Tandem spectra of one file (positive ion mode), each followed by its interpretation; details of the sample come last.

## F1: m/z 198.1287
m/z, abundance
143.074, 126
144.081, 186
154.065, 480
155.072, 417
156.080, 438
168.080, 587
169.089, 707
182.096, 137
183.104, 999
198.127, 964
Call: Composition C14H16N+; not identified further. Confidence 0.99. Retention 7.1 min.

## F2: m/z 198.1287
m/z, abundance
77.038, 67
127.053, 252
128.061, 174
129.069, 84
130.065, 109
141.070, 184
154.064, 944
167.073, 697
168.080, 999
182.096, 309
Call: Composition C14H16N+; not identified further. Confidence 0.94. Retention 7.1 min.

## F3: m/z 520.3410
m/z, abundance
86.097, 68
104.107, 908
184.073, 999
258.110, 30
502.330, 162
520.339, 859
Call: Level 3: LPC 18:2 | C26H50NO7P | [M+H]+. Double-bond position and branching are not determined. Retention 7.1 min.

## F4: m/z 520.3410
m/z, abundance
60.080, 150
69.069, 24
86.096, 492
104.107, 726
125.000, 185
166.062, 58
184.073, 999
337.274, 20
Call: Peaks explained: 184.073 C5H15NO4P+, 166.062 C5H13NO3P+, 125.000 C2H6O4P+, 104.107 C5H14NO+, 86.096 C5H12N+, 60.080 C3H10N+. Level 3: LPC 18:2 | C26H50NO7P | [M+H]+. Retention 7.1 min.

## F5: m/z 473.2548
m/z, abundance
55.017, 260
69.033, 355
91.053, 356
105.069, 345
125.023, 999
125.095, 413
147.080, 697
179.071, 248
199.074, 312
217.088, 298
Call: Fragment formulas: 147.080 C10H11O+, 125.023 C6H5O3+. Composition C27H37O7+; not identified further. Confidence 0.92. Retention 7.1 min.

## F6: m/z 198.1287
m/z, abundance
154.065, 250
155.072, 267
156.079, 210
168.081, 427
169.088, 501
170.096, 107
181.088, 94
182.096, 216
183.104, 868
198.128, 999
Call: Composition C14H16N+; not identified further. Confidence 0.99. Retention 7.1 min.

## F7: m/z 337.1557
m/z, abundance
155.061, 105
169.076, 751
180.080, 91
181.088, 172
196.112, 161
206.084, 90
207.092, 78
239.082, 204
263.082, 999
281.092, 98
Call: Ion C20H21N2O3+, likely [M+H]+ of C20H20N2O3; structure open. Confidence 0.94. Retention 7.1 min.

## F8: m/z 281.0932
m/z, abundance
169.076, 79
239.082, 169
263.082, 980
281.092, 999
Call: Fragments: 263.082 C16H11N2O2+, 239.082 C14H11N2O2+, 169.076 C11H9N2+. Composition C16H13N2O3+; not identified further. Confidence 0.99. Retention 7.1 min.

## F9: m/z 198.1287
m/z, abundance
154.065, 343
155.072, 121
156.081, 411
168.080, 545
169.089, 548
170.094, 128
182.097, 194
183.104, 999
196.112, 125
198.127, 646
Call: Composition C14H16N+; not identified further. Confidence 0.99. Retention 7.1 min.

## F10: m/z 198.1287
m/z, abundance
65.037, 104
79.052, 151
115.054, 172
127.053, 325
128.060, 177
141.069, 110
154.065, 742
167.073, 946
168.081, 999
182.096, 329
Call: Composition C14H16N+; not identified further. Confidence 0.94. Retention 7.1 min.

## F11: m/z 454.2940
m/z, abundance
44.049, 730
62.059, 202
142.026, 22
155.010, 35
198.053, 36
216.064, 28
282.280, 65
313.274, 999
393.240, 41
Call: lysophosphatidylethanolamine; LPE 16:0; C21H44NO7P; [M+H]+. Retention 7.2 min.

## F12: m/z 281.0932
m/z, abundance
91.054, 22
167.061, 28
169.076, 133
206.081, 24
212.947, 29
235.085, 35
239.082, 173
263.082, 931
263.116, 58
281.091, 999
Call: Composition C16H13N2O3+; not identified further. Confidence 0.99. Retention 7.2 min.

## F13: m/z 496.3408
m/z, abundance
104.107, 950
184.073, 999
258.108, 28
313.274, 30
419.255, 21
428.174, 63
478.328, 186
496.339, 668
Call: Fragments are those of a lysophosphatidylcholine. Mass fits LPC 16:0, C24H50NO7P, as [M+H]+. Retention 7.2 min.

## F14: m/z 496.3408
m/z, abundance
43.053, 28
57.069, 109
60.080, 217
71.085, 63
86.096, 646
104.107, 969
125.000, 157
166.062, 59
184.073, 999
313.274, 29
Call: Fragments: 184.073 C5H15NO4P+, 104.107 C5H14NO+, 86.096 C5H12N+. Level 3: LPC 16:0 | C24H50NO7P | [M+H]+. Branching and the place of the chain on the backbone are not determined. Retention 7.2 min.

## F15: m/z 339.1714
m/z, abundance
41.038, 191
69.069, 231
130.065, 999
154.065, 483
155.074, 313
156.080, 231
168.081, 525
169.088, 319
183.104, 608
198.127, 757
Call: Assigned ions: 198.127 C14H16N+, 168.081 C12H10N+, 130.065 C9H8N+. Ion C20H23N2O3+, likely [M+H]+ of C20H22N2O3; structure open. Confidence 0.98. Retention 7.2 min.
Ranked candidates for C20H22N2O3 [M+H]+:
  CC(=O)C1=C(O)C(Cc2c[nH]c3cccc(CC=C(C)C)c23)N=C1O: 30%
  CC(O)=C1C(=O)C2C3C4CNc5cccc(c54)CC3C(C)(C)N2C1=O: 15%
  CC(=O)C1=C(O)C2c3c[nH]c4cccc(c34)CC2C(C)(C)N(C)C1=O: 6%
  other: 49%

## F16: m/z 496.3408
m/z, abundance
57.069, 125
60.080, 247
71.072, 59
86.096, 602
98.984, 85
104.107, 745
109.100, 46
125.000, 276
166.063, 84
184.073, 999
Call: Level 3: LPC 16:0 | C24H50NO7P | [M+H]+. Retention 7.2 min.

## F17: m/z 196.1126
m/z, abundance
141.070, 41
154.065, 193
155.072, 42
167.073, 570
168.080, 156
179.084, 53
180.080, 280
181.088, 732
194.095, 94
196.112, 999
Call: Fragment formulas: 180.080 C13H10N+, 179.084 C14H11+, 168.080 C12H10N+, 154.065 C11H8N+. Composition C14H14N+; not identified further. May be an in-source fragment. Confidence 0.99. Retention 7.2 min.

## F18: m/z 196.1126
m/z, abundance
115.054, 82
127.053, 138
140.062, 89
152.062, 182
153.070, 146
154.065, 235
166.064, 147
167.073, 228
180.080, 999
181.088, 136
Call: Composition C14H14N+; not identified further. Confidence 0.98. Retention 7.2 min.

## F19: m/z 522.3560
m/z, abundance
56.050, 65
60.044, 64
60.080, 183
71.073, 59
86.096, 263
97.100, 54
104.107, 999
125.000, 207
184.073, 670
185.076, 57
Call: Fragments are those of a lysophosphatidylcholine. Mass fits LPC 18:1, C26H52NO7P, as [M+H]+. Retention 7.4 min.

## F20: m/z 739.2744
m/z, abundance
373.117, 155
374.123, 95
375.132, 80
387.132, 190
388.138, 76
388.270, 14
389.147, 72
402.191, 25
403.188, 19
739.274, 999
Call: Not annotated. Retention 7.4 min.

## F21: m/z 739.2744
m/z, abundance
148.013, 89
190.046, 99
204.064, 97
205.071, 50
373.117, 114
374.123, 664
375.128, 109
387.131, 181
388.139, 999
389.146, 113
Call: Unknown. Retention 7.4 min.

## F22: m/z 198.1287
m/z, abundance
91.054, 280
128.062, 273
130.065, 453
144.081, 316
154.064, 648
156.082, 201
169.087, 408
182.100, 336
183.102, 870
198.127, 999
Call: Composition C14H16N+; not identified further. Confidence 0.99. Retention 7.5 min.

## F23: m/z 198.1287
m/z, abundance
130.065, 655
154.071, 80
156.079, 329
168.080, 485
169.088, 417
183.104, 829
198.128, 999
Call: Main product ions: 168.080 C12H10N+, 130.065 C9H8N+. Composition C14H16N+; not identified further. Confidence 0.99. Retention 7.6 min.

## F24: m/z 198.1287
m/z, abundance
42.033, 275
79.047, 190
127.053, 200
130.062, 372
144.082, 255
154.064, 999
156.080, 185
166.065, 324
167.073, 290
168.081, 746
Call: Composition C14H16N+; not identified further. Confidence 0.94. Retention 7.6 min.

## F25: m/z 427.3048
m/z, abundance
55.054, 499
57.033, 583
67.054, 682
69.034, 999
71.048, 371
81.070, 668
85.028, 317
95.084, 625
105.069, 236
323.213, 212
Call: Composition C24H43O6+; not identified further. Confidence 0.93. Retention 7.6 min.
Ranked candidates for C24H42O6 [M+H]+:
  CCCCCC=CCC=CCCCCCCCC(=O)OCC(O)C1OCC(O)C1O: 13%
  CCCCCC=CCC=CCCCCCCCC(=O)OC(CO)C1OCC(O)C1O: 4%
  other: 83%

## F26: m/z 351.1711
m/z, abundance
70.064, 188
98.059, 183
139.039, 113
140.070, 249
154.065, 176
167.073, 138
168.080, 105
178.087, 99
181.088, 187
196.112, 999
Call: Ion C21H23N2O3+, likely [M+H]+ of C21H22N2O3; structure open. Confidence 0.93. Retention 7.7 min.

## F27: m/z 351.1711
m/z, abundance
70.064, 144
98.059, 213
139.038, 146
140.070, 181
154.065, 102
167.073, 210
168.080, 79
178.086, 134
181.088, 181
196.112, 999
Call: Main product ions: 196.112 C14H14N+, 140.070 C7H10NO2+, 98.059 C5H8NO+. Ion C21H23N2O3+, likely [M+H]+ of C21H22N2O3; structure open. Confidence 0.93. Retention 7.7 min.

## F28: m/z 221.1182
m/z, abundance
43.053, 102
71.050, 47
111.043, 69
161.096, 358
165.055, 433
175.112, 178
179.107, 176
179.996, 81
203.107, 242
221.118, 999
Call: Fragments: 203.107 C13H15O2+, 165.055 C9H9O3+, 161.096 C11H13O+. Ion C13H17O3+, likely [M+H]+ of C13H16O3; structure open. Confidence 0.79. Retention 7.7 min.
Ranked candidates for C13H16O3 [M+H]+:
  CC(=O)C=CC12OC1(C)C=CC(=O)C2(C)C: 29%
  7-tert-butyl-1-oxaspiro[4.5]deca-6,9-diene-2,8-dione, CC(C)(C)C1=CC2(C=CC1=O)CCC(=O)O2: 5%
  other: 66%

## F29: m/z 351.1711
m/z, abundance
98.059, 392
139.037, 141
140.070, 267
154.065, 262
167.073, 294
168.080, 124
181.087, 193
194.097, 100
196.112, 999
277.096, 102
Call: Ion C21H23N2O3+, likely [M+H]+ of C21H22N2O3; structure open. Confidence 0.91. Retention 7.8 min.

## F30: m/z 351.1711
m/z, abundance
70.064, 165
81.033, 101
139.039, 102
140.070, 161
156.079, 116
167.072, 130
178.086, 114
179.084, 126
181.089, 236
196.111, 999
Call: Peaks explained: 196.111 C14H14N+, 140.070 C7H10NO2+, 70.064 C4H8N+. Ion C21H23N2O3+, likely [M+H]+ of C21H22N2O3; structure open. Confidence 0.91. Retention 7.8 min.

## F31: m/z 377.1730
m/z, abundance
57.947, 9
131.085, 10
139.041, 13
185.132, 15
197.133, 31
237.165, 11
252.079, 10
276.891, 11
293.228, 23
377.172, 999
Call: Unassigned. Retention 8.0 min.

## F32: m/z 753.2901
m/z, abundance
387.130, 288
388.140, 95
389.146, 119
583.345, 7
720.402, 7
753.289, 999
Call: Unknown. Retention 8.1 min.

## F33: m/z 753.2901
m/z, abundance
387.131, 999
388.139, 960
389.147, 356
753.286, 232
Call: No annotation. Retention 8.1 min.

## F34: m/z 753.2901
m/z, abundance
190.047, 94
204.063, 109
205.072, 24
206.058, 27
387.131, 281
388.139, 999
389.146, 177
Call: Unknown. Retention 8.1 min.

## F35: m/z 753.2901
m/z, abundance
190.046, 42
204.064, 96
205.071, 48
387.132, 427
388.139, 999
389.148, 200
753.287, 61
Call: Unassigned. Retention 8.1 min.

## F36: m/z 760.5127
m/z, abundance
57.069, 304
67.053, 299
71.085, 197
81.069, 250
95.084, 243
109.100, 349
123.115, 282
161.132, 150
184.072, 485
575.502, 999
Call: Level 3: PS 34:2 | C40H74NO10P | [M+H]+. Retention 8.1 min.

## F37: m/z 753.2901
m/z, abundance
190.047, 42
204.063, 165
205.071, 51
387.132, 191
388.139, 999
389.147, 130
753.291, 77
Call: Unassigned. Retention 8.2 min.

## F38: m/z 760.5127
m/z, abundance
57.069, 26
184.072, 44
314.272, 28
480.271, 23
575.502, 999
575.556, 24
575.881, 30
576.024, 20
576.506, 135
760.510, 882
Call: Fragments are those of a phosphatidylserine. Mass fits PS 34:2, C40H74NO10P, as [M+H]+. Sum composition; the individual chains are not resolved. Retention 8.2 min.

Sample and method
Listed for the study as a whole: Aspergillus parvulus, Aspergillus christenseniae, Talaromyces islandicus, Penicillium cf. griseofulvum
MS platform: 6545 Q-TOF LC/MS
Dataset: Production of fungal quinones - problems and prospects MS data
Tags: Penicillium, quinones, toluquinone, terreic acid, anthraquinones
